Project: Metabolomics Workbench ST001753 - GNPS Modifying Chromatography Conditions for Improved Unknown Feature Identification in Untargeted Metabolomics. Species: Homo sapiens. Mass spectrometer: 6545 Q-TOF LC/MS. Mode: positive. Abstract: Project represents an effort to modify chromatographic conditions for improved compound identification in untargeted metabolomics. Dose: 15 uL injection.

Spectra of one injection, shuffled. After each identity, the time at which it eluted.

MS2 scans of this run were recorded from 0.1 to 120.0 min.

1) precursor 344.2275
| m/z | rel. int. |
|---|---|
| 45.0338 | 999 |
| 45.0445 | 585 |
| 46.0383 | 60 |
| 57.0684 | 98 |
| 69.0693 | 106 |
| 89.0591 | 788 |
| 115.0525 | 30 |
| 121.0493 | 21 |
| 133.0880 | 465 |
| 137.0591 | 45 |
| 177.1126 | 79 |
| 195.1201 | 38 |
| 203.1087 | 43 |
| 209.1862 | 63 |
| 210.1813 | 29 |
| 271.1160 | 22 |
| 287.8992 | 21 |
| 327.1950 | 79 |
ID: Composition C14H34NO8+; not identified further. Retention time: 111.2 min.
Peak assignments: 45.0338 C2H5O+ | 69.0693 C5H9+ | 89.0591 C4H9O2+ | 137.0591 C8H9O2+ | 177.1126 C8H17O4+

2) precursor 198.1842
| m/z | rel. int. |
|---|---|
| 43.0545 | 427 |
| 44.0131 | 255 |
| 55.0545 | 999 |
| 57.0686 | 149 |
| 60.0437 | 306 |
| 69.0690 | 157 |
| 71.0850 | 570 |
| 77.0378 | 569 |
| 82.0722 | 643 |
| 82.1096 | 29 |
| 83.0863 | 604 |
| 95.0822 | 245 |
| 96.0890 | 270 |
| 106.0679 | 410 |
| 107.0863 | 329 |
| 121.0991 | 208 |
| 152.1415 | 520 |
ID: C12H24NO+; most likely C12H23NO as [M+H]+. No structure assigned. Retention time: 105.7 min.
Peak assignments: 43.0545 C3H7+ | 44.0131 CH2NO+ | 55.0545 C4H7+ | 60.0437 C2H6NO+ | 69.0690 C5H9+ | 71.0850 C5H11+ | 77.0378 C6H5+ | 83.0863 C6H11+ | 107.0863 C8H11+
Candidates for C12H23NO [M+H]+, with the chance of each: 30% Azacyclotridecan-2-one, O=C1CCCCCCCCCCCN1 | 7% 2-(5-methyl-2-propan-2-ylcyclohexyl)acetamide, CC1CCC(C(C)C)C(CC(N)=O)C1 | 3% 4-nonylazetidin-2-one, CCCCCCCCCC1CC(=O)N1 | 60% none of these

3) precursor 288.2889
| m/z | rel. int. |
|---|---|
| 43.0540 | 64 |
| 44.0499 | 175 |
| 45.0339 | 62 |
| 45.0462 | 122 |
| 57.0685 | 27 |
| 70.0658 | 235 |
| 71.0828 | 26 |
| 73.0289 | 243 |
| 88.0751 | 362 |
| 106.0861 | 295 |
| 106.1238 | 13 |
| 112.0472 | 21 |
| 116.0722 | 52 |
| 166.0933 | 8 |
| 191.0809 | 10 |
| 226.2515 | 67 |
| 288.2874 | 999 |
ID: C17H38NO2+; most likely C17H37NO2 as [M+H]+. No structure assigned. Retention time: 113.2 min.
Peak assignments: 43.0540 C3H7+ | 44.0499 C2H6N+ | 45.0339 C2H5O+ | 70.0658 C4H8N+ | 73.0289 C3H5O2+ | 88.0751 C4H10NO+ | 106.0861 C4H12NO2+ | 226.2515 C15H32N+ | 288.2874 C17H38NO2+ (precursor)

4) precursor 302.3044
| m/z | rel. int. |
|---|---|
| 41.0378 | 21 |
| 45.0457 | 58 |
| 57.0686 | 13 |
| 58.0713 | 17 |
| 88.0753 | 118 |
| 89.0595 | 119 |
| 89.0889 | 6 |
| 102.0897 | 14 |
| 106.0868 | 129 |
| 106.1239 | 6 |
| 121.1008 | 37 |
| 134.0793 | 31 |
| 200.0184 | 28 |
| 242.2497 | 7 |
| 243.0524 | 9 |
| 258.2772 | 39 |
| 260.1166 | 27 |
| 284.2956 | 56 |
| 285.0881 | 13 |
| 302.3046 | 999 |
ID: Composition C18H40NO2+; not identified further. Retention time: 107.5 min.
Peak assignments: 41.0378 C3H5+ | 88.0753 C4H10NO+ | 106.0868 C4H12NO2+ | 121.1008 C9H13+ | 258.2772 C16H36NO+ | 284.2956 C18H38NO+ | 302.3046 C18H40NO2+ (precursor)
Candidates, with the chance of each: 30% stearic acid, CCCCCCCCCCCCCCCCCC(=O)O as [M+NH4]+ | 30% 2,2'-(Tetradecylimino)diethanol, CCCCCCCCCCCCCCN(CCO)CCO as [M+H]+ | 40% none of these

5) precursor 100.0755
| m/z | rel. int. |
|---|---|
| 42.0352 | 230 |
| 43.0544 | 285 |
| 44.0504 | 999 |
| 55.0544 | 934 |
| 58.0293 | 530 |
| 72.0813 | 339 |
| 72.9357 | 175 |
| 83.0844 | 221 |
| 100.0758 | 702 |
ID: C5H10NO+; most likely C5H9NO as [M+H]+. No structure assigned. Retention time: 108.7 min.
Peak assignments: 43.0544 C3H7+ | 44.0504 C2H6N+ | 55.0544 C4H7+ | 58.0293 C2H4NO+ | 72.0813 C4H10N+ | 100.0758 C5H10NO+ (precursor)

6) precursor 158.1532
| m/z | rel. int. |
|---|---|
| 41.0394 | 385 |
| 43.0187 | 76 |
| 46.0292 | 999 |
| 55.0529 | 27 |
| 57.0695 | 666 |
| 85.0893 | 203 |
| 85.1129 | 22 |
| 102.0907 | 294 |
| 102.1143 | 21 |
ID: C9H20NO+; most likely C9H19NO as [M+H]+. No structure assigned. Retention time: 106.0 min.
Peak assignments: 41.0394 C3H5+ | 43.0187 C2H3O+ | 46.0292 CH4NO+ | 57.0695 C4H9+ | 102.0907 C5H12NO+

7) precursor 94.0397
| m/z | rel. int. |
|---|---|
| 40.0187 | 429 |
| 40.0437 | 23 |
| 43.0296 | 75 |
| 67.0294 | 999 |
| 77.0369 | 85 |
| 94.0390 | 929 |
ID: C4H4N3+; most likely C4H3N3 as [M+H]+. No structure assigned. Retention time: 109.6 min.
Peak assignments: 40.0187 C2H2N+ | 67.0294 C3H3N2+ | 94.0390 C4H4N3+ (precursor)
Candidates for C4H3N3 [M+H]+, with the chance of each: 4% 2-(cyanomethylideneamino)acetonitrile, N#CC=NCC#N | 4% 1H-imidazole-5-carbonitrile, N#Cc1cnc[nH]1 | 3% 2-(aminomethylidene)propanedinitrile, N#CC(C#N)=CN | 89% none of these

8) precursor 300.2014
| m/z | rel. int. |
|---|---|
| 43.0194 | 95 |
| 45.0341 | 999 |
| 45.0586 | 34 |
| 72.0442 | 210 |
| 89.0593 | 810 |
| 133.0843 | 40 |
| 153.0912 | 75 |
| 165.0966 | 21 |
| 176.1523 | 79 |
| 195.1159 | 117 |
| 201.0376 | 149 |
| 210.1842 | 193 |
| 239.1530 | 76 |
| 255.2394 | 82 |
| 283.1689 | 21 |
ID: Composition C12H30NO7+; not identified further. Retention time: 113.5 min.
Peak assignments: 45.0341 C2H5O+ | 89.0593 C4H9O2+ | 153.0912 C9H13O2+

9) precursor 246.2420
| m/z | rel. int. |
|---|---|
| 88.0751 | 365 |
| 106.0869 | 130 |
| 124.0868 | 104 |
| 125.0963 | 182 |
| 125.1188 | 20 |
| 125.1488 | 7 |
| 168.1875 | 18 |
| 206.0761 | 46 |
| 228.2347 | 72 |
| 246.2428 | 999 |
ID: Composition C14H32NO2+; not identified further. Retention time: 114.3 min.
Peak assignments: 125.0963 C8H13O+ | 246.2428 C14H32NO2+ (precursor)

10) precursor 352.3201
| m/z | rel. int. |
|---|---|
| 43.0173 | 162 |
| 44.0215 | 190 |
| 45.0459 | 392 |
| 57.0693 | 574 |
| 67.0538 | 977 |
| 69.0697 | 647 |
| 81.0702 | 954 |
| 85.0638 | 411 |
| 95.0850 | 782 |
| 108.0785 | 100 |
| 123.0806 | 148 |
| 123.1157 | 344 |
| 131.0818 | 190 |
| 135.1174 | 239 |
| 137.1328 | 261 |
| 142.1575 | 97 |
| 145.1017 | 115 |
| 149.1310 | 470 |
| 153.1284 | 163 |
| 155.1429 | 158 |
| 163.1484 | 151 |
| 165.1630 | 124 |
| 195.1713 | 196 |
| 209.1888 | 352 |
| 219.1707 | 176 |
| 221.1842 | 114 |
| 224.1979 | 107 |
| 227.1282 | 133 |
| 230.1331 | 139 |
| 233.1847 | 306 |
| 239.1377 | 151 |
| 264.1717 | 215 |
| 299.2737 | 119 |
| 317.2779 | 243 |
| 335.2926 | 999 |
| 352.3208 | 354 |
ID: Composition C22H42NO2+; not identified further. Retention time: 105.5 min.
Peak assignments: 43.0173 C2H3O+ | 57.0693 C4H9+ | 67.0538 C5H7+ | 69.0697 C5H9+ | 81.0702 C6H9+ | 85.0638 C5H9O+ | 95.0850 C7H11+ | 123.0806 C8H11O+ | 123.1157 C9H15+ | 135.1174 C10H15+ | 137.1328 C10H17+ | 145.1017 C11H13+ | 155.1429 C10H19O+ | 163.1484 C12H19+ | 165.1630 C12H21+ | 209.1888 C14H25O+ | 299.2737 C22H35+ | 335.2926 C22H39O2+ | 352.3208 C22H42NO2+ (precursor)

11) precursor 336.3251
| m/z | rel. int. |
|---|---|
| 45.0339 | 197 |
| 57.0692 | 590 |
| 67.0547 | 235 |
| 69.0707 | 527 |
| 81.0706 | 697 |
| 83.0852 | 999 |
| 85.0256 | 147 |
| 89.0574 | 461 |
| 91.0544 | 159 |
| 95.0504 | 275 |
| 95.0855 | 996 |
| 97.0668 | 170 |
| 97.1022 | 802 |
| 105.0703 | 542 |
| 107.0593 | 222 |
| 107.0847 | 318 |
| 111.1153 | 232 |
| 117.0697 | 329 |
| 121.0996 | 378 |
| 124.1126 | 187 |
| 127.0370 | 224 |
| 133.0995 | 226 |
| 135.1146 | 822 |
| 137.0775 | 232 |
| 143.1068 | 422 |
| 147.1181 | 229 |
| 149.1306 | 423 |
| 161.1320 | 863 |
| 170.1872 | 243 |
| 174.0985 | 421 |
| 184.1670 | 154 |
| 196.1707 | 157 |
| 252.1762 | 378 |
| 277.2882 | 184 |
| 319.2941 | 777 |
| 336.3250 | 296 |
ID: Composition C22H42NO+; not identified further. Retention time: 107.5 min.
Peak assignments: 45.0339 C2H5O+ | 57.0692 C4H9+ | 67.0547 C5H7+ | 69.0707 C5H9+ | 81.0706 C6H9+ | 83.0852 C6H11+ | 91.0544 C7H7+ | 95.0855 C7H11+ | 97.1022 C7H13+ | 105.0703 C8H9+ | 107.0847 C8H11+ | 117.0697 C9H9+ | 124.1126 C8H14N+ | 161.1320 C12H17+ | 196.1707 C12H22NO+ | 277.2882 C20H37+ | 336.3250 C22H42NO+ (precursor)

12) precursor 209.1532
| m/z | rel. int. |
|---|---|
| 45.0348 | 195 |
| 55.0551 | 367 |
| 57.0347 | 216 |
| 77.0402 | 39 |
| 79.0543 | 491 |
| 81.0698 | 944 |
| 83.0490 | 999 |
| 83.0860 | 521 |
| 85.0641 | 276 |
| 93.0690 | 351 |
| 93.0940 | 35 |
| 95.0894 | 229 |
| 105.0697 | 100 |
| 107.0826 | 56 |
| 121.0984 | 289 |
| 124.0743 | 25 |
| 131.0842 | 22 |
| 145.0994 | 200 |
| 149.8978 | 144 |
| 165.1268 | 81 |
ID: Composition C13H21O2+; not identified further. Retention time: 105.5 min.
Peak assignments: 55.0551 C4H7+ | 79.0543 C6H7+ | 81.0698 C6H9+ | 83.0490 C5H7O+ | 83.0860 C6H11+ | 85.0641 C5H9O+ | 93.0690 C7H9+ | 105.0697 C8H9+ | 165.1268 C11H17O+
